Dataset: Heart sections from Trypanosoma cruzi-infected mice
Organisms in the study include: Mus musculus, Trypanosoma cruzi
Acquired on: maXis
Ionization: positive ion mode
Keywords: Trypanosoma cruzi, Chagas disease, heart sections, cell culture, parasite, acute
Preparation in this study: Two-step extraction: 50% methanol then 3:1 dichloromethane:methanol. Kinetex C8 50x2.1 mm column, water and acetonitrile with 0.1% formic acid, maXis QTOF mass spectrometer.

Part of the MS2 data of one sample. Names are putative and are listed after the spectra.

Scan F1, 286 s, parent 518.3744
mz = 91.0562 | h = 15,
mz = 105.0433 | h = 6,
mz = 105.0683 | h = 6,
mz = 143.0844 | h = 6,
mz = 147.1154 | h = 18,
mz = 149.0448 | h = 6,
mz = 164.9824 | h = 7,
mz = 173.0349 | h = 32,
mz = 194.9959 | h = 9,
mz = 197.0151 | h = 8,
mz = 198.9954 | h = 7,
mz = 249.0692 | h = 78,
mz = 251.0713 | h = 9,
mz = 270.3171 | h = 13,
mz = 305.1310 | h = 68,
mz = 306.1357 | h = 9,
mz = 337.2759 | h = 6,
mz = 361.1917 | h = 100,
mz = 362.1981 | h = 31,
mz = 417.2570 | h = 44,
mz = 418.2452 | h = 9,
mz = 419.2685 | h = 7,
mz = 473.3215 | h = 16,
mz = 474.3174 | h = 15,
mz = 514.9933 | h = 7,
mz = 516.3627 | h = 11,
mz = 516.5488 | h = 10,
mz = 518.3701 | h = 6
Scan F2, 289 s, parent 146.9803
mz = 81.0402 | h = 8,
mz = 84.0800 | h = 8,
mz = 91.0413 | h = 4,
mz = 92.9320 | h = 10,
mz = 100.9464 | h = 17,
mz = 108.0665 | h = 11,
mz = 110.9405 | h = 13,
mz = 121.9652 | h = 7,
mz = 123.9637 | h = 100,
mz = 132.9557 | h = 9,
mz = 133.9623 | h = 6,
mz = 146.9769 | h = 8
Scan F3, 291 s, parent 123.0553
mz = 78.0347 | h = 16 | id = C5H4N+ loss of CH3NO,
mz = 79.0366 | h = 5,
mz = 80.0492 | h = 71 | id = C5H6N+ loss of HNCO,
mz = 81.0508 | h = 5,
mz = 83.0576 | h = 4,
mz = 96.0444 | h = 16 | id = C5H6NO+ loss of HCN,
mz = 98.9493 | h = 1,
mz = 106.0278 | h = 2,
mz = 123.0549 | h = 100 | id = C6H7N2O+ precursor
Scan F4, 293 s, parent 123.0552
mz = 78.0341 | h = 10 | id = C5H4N+ loss of CH3NO,
mz = 79.0386 | h = 1,
mz = 80.0491 | h = 61 | id = C5H6N+ loss of HNCO,
mz = 81.0490 | h = 2,
mz = 82.0592 | h = 2,
mz = 83.0595 | h = 3,
mz = 95.0595 | h = 1,
mz = 96.0446 | h = 13 | id = C5H6NO+ loss of HCN,
mz = 106.0277 | h = 2 | id = C6H4NO+ loss of NH3,
mz = 123.0552 | h = 100 | id = C6H7N2O+ precursor
Scan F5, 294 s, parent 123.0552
mz = 78.0340 | h = 14 | id = C5H4N+ loss of CH3NO,
mz = 80.0495 | h = 66 | id = C5H6N+ loss of HNCO,
mz = 81.0526 | h = 2,
mz = 83.0608 | h = 3,
mz = 96.0443 | h = 15 | id = C5H6NO+ loss of HCN,
mz = 105.0442 | h = 1,
mz = 106.0275 | h = 6 | id = C6H4NO+ loss of NH3,
mz = 107.0254 | h = 2,
mz = 107.0705 | h = 2,
mz = 123.0556 | h = 100 | id = C6H7N2O+ precursor
Scan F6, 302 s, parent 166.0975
mz = 81.0461 | h = 6 | id = C4H5N2+ loss of C4H7NO,
mz = 84.0445 | h = 10 | id = C4H6NO+ loss of C4H6N2,
mz = 107.0620 | h = 4 | id = C6H7N2+ loss of C2H5NO,
mz = 109.0538 | h = 6,
mz = 118.9750 | h = 7,
mz = 120.0869 | h = 9,
mz = 121.0890 | h = 5,
mz = 124.0874 | h = 100 | id = C6H10N3+ loss of C2H2O,
mz = 125.1053 | h = 5,
mz = 126.0059 | h = 4,
mz = 148.0866 | h = 19 | id = C8H10N3+ loss of H2O,
mz = 166.0965 | h = 14 | id = C8H12N3O+ precursor
Scan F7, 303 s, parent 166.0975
mz = 83.0619 | h = 13 | id = C4H7N2+ loss of C4H5NO,
mz = 84.0456 | h = 16 | id = C4H6NO+ loss of C4H6N2,
mz = 107.0621 | h = 7 | id = C6H7N2+ loss of C2H5NO,
mz = 109.0709 | h = 6,
mz = 120.0801 | h = 6,
mz = 124.0877 | h = 100 | id = C6H10N3+ loss of C2H2O,
mz = 125.0697 | h = 5 | id = C6H9N2O+ loss of C2H3N,
mz = 125.0886 | h = 9,
mz = 126.1406 | h = 4,
mz = 148.0697 | h = 6,
mz = 149.0702 | h = 10 | id = C8H9N2O+ loss of NH3,
mz = 166.0966 | h = 16 | id = C8H12N3O+ precursor
Scan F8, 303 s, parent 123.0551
mz = 78.0336 | h = 13 | id = C5H4N+ loss of CH3NO,
mz = 80.0495 | h = 81 | id = C5H6N+ loss of HNCO,
mz = 81.0493 | h = 4,
mz = 96.0432 | h = 11 | id = C5H6NO+ loss of HCN,
mz = 106.0287 | h = 4 | id = C6H4NO+ loss of NH3,
mz = 107.0616 | h = 2,
mz = 123.0547 | h = 100 | id = C6H7N2O+ precursor
Scan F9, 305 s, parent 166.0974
mz = 83.0601 | h = 19 | id = C4H7N2+ loss of C4H5NO,
mz = 84.0466 | h = 11,
mz = 95.0496 | h = 4 | id = C6H7O+ loss of C2H5N3,
mz = 105.0548 | h = 6,
mz = 109.0397 | h = 3,
mz = 123.0912 | h = 7 | id = C7H11N2+ loss of HNCO,
mz = 124.0867 | h = 100 | id = C6H10N3+ loss of C2H2O,
mz = 125.0707 | h = 4 | id = C6H9N2O+ loss of C2H3N,
mz = 125.0914 | h = 12,
mz = 138.1095 | h = 4,
mz = 148.0817 | h = 3,
mz = 166.0970 | h = 25 | id = C8H12N3O+ precursor
Scan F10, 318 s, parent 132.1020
mz = 85.0489 | h = 19,
mz = 86.0745 | h = 8,
mz = 86.0977 | h = 100 | id = C5H12N+ loss of CH2O2,
mz = 87.0994 | h = 9,
mz = 121.9610 | h = 15,
mz = 122.9733 | h = 18,
mz = 123.9684 | h = 8,
mz = 132.0989 | h = 15
Scan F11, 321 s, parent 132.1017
mz = 86.0613 | h = 10 | id = C4H8NO+ loss of C2H6O,
mz = 86.0958 | h = 100 | id = C5H12N+ loss of CH2O2,
mz = 88.0015 | h = 3,
mz = 117.0536 | h = 8,
mz = 121.9640 | h = 50,
mz = 123.9649 | h = 10
Scan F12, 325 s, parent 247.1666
mz = 83.0610 | h = 22 | id = C4H7N2+,
mz = 85.0275 | h = 3,
mz = 107.0604 | h = 11 | id = C6H7N2+,
mz = 124.0867 | h = 100 | id = C6H10N3+,
mz = 148.0623 | h = 4 | id = C6H6N5+ loss of C6H13N,
mz = 148.0871 | h = 16 | id = C8H10N3+ loss of C4H9N3,
mz = 149.0920 | h = 9,
mz = 156.0804 | h = 3,
mz = 159.0922 | h = 3,
mz = 162.0872 | h = 4,
mz = 165.1090 | h = 4,
mz = 173.1213 | h = 3,
mz = 188.1482 | h = 4,
mz = 189.1044 | h = 3,
mz = 206.1413 | h = 3,
mz = 217.1318 | h = 4,
mz = 247.1703 | h = 4
Scan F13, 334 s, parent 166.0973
mz = 79.0546 | h = 3,
mz = 82.0531 | h = 4,
mz = 83.0593 | h = 13 | id = C4H7N2+ loss of C4H5NO,
mz = 84.0435 | h = 10 | id = C4H6NO+ loss of C4H6N2,
mz = 84.0610 | h = 2,
mz = 105.0433 | h = 3,
mz = 107.0627 | h = 4,
mz = 119.0849 | h = 3,
mz = 123.0841 | h = 3,
mz = 124.0869 | h = 100 | id = C6H10N3+ loss of C2H2O,
mz = 148.0887 | h = 10 | id = C8H10N3+ loss of H2O,
mz = 166.0951 | h = 7
Scan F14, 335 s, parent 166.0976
mz = 83.0598 | h = 18 | id = C4H7N2+ loss of C4H5NO,
mz = 84.0447 | h = 4 | id = C4H6NO+ loss of C4H6N2,
mz = 84.0678 | h = 3,
mz = 85.0495 | h = 6,
mz = 103.0526 | h = 3,
mz = 105.0458 | h = 3,
mz = 107.0625 | h = 5,
mz = 120.0830 | h = 5,
mz = 121.0948 | h = 3,
mz = 123.0923 | h = 3,
mz = 124.0866 | h = 100 | id = C6H10N3+ loss of C2H2O,
mz = 125.0691 | h = 7,
mz = 134.0585 | h = 4,
mz = 147.0760 | h = 3,
mz = 148.0767 | h = 3,
mz = 166.0993 | h = 24 | id = C8H12N3O+ precursor
Scan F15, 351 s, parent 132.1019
mz = 86.0958 | h = 100 | id = C5H12N+ loss of CH2O2,
mz = 87.0647 | h = 8,
mz = 87.1019 | h = 10,
mz = 90.0558 | h = 7 | id = C3H8NO2+ loss of C3H6,
mz = 98.9508 | h = 11,
mz = 106.0186 | h = 17,
mz = 110.9152 | h = 9,
mz = 121.9680 | h = 15,
mz = 123.9618 | h = 11
Scan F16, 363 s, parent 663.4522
mz = 86.0980 | h = 5,
mz = 93.0695 | h = 5 | id = C7H9+,
mz = 105.0701 | h = 7 | id = C8H9+,
mz = 125.0023 | h = 5,
mz = 132.0971 | h = 4,
mz = 133.1013 | h = 7 | id = C10H13+,
mz = 147.1169 | h = 16 | id = C11H15+,
mz = 184.0751 | h = 19,
mz = 233.0330 | h = 4,
mz = 251.0484 | h = 25,
mz = 252.0524 | h = 11,
mz = 307.1064 | h = 7,
mz = 327.0790 | h = 100,
mz = 328.0824 | h = 20,
mz = 329.0814 | h = 5,
mz = 383.0883 | h = 5,
mz = 383.1392 | h = 86 | id = C22H24O4P+,
mz = 384.1366 | h = 9,
mz = 439.2027 | h = 81 | id = C26H32O4P+,
mz = 440.2092 | h = 15,
mz = 495.2645 | h = 75 | id = C30H40O4P+,
mz = 496.2651 | h = 23,
mz = 497.2644 | h = 5,
mz = 551.3266 | h = 48 | id = C34H48O4P+,
mz = 552.3289 | h = 20,
mz = 607.3844 | h = 15,
mz = 608.3975 | h = 11,
mz = 609.4119 | h = 6 | id = C38H58O4P+ loss of C4H6
Scan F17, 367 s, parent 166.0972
mz = 83.0597 | h = 10 | id = C4H7N2+ loss of C4H5NO,
mz = 86.0817 | h = 6,
mz = 95.0486 | h = 5 | id = C6H7O+ loss of C2H5N3,
mz = 97.0654 | h = 4 | id = C6H9O+ loss of C2H3N3,
mz = 107.0522 | h = 7,
mz = 108.0804 | h = 5 | id = C7H10N+ loss of CH2N2O,
mz = 123.0924 | h = 5 | id = C7H11N2+ loss of HNCO,
mz = 124.0618 | h = 6,
mz = 124.0870 | h = 100 | id = C6H10N3+ loss of C2H2O,
mz = 125.0896 | h = 13,
mz = 148.1083 | h = 4,
mz = 149.0899 | h = 6,
mz = 166.0964 | h = 26 | id = C8H12N3O+ precursor
Scan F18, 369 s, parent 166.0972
mz = 81.0420 | h = 4,
mz = 83.0488 | h = 7 | id = C5H7O+ loss of C3H5N3,
mz = 83.0633 | h = 6,
mz = 96.0581 | h = 6,
mz = 107.0603 | h = 4 | id = C6H7N2+ loss of C2H5NO,
mz = 123.0413 | h = 7,
mz = 124.0870 | h = 100 | id = C6H10N3+ loss of C2H2O,
mz = 125.0742 | h = 8,
mz = 125.0909 | h = 11,
mz = 137.0753 | h = 7,
mz = 140.9496 | h = 5,
mz = 148.0715 | h = 6,
mz = 148.0884 | h = 12 | id = C8H10N3+ loss of H2O,
mz = 166.0959 | h = 10 | id = C8H12N3O+ precursor
Scan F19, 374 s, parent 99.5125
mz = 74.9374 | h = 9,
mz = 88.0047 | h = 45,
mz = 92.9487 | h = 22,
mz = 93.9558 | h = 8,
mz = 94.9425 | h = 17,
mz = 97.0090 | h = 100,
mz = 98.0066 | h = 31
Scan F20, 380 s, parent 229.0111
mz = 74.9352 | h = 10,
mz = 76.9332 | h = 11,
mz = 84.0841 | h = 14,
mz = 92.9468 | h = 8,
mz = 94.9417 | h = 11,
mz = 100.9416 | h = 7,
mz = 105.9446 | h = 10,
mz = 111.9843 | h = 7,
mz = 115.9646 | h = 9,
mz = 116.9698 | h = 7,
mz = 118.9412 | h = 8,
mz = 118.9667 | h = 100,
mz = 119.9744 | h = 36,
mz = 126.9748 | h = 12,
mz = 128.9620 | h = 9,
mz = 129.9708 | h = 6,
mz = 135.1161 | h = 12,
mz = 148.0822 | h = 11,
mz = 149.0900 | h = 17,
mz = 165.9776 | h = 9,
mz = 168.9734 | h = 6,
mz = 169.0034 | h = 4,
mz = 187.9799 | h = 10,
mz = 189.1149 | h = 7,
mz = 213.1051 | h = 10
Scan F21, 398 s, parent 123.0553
mz = 78.0338 | h = 14 | id = C5H4N+ loss of CH3NO,
mz = 80.0495 | h = 75 | id = C5H6N+ loss of HNCO,
mz = 81.0517 | h = 2,
mz = 96.0436 | h = 10 | id = C5H6NO+ loss of HCN,
mz = 99.9479 | h = 4,
mz = 106.0284 | h = 3 | id = C6H4NO+ loss of NH3,
mz = 123.0553 | h = 100 | id = C6H7N2O+ precursor

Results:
F1 (518.3744): No confident match or formula.
F2 (146.9803): Not annotated.
F3 (123.0553): C6H6N2O, seen as [M+H]+; assigned to Nicotinamide, NC(=O)c1cccnc1.
Candidates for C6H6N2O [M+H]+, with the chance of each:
Nicotinamide, NC(=O)c1cccnc1: 0.90
other: 0.10
F4 (123.0552): C6H6N2O, seen as [M+H]+; assigned to Nicotinamide, NC(=O)c1cccnc1. Class: Pyridines and derivatives.
Candidates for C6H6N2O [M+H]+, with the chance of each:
Nicotinamide, NC(=O)c1cccnc1: 0.90
other: 0.10
F5 (123.0552): C6H6N2O, seen as [M+H]+; assigned to Nicotinamide, NC(=O)c1cccnc1. Class: Pyridines and derivatives.
Candidates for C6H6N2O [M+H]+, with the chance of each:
Nicotinamide, NC(=O)c1cccnc1: 0.90
other: 0.10
F6 (166.0975): Likely formula C8H11N3O ([M+H]+, ion C8H12N3O+).
Candidates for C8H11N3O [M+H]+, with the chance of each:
CC(=O)Nc1cnc(C)nc1C (in silico): 0.07
N-(2,5-dimethylpyrimidin-4-yl)acetamide, CC(=O)Nc1nc(C)ncc1C (in silico): 0.07
N-(4,6-dimethylpyrimidin-2-yl)acetamide, CC(=O)Nc1nc(C)cc(C)n1: 0.06
1-(4,6-dimethyl-1,3,5-triazin-2-yl)propan-2-one, CC(=O)Cc1nc(C)nc(C)n1: 0.06
N-(2,6-dimethylpyrimidin-4-yl)acetamide, CC(=O)Nc1cc(C)nc(C)n1 (in silico): 0.03
other: 0.71
F7 (166.0975): Likely formula C8H11N3O ([M+H]+, ion C8H12N3O+). Class: Organonitrogen compounds.
Candidates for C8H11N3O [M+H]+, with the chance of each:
N-(4,6-dimethylpyrimidin-2-yl)acetamide, CC(=O)Nc1nc(C)cc(C)n1: 0.05
N-(2,5-dimethylpyrimidin-4-yl)acetamide, CC(=O)Nc1nc(C)ncc1C (in silico): 0.05
other: 0.90
F8 (123.0551): C6H6N2O, seen as [M+H]+; assigned to Nicotinamide, NC(=O)c1cccnc1. Class: Pyridines and derivatives.
Candidates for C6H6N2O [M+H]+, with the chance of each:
Nicotinamide, NC(=O)c1cccnc1: 0.90
other: 0.10
F9 (166.0974): Likely formula C8H11N3O ([M+H]+, ion C8H12N3O+). Class: Organonitrogen compounds.
Candidates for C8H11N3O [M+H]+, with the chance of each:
N-(4,6-dimethylpyrimidin-2-yl)acetamide, CC(=O)Nc1nc(C)cc(C)n1: 0.05
N-(2,5-dimethylpyrimidin-4-yl)acetamide, CC(=O)Nc1nc(C)ncc1C (in silico): 0.05
other: 0.90
F10 (132.1020): Likely formula C6H13NO2 ([M+H]+, ion C6H14NO2+). Class: Carboxylic acids and derivatives.
Candidates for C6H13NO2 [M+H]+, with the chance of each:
Leucine, CC(C)CC(N)C(=O)O: 0.35
Isoleucine, CCC(C)C(N)C(=O)O: 0.03
other: 0.62
F11 (132.1017): Likely formula C6H13NO2 ([M+H]+, ion C6H14NO2+). Class: Carboxylic acids and derivatives.
Candidates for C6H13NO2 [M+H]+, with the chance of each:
Leucine, CC(C)CC(N)C(=O)O: 0.39
Isoleucine, CCC(C)C(N)C(=O)O: 0.13
other: 0.48
F12 (247.1666): Best ion formula, uncertain: C12H19N6+.
F13 (166.0973): Likely formula C8H11N3O ([M+H]+, ion C8H12N3O+).
Candidates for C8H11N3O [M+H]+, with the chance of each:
N-(4,6-dimethylpyrimidin-2-yl)acetamide, CC(=O)Nc1nc(C)cc(C)n1: 0.05
N-(2,5-dimethylpyrimidin-4-yl)acetamide, CC(=O)Nc1nc(C)ncc1C (in silico): 0.05
other: 0.90
F14 (166.0976): Likely formula C8H11N3O ([M+H]+, ion C8H12N3O+). Class: Organonitrogen compounds.
F15 (132.1019): Likely formula C6H13NO2 ([M+H]+, ion C6H14NO2+). Class: Carboxylic acids and derivatives.
Candidates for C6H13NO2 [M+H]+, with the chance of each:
Leucine, CC(C)CC(N)C(=O)O: 0.35
Isoleucine, CCC(C)C(N)C(=O)O: 0.06
other: 0.59
F16 (663.4522): Ion formula C42H64O4P+; adduct and structure open. Class: Organic phosphoric acids and derivatives.
F17 (166.0972): Likely formula C8H11N3O ([M+H]+, ion C8H12N3O+).
Candidates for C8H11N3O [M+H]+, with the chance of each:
N-(4,6-dimethylpyrimidin-2-yl)acetamide, CC(=O)Nc1nc(C)cc(C)n1: 0.05
N-(2,5-dimethylpyrimidin-4-yl)acetamide, CC(=O)Nc1nc(C)ncc1C (in silico): 0.05
other: 0.90
F18 (166.0972): Likely formula C8H11N3O ([M+H]+, ion C8H12N3O+). Class: Organonitrogen compounds.
Candidates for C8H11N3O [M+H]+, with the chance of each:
N-(4,6-dimethylpyrimidin-2-yl)acetamide, CC(=O)Nc1nc(C)cc(C)n1: 0.05
N-(2,5-dimethylpyrimidin-4-yl)acetamide, CC(=O)Nc1nc(C)ncc1C (in silico): 0.05
other: 0.90
F19 (99.5125): No annotation.
F20 (229.0111): Not annotated.
F21 (123.0553): C6H6N2O, seen as [M+H]+; assigned to Nicotinamide, NC(=O)c1cccnc1. Class: Pyridines and derivatives.
Candidates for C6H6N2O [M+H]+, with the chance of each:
Nicotinamide, NC(=O)c1cccnc1: 0.90
other: 0.10
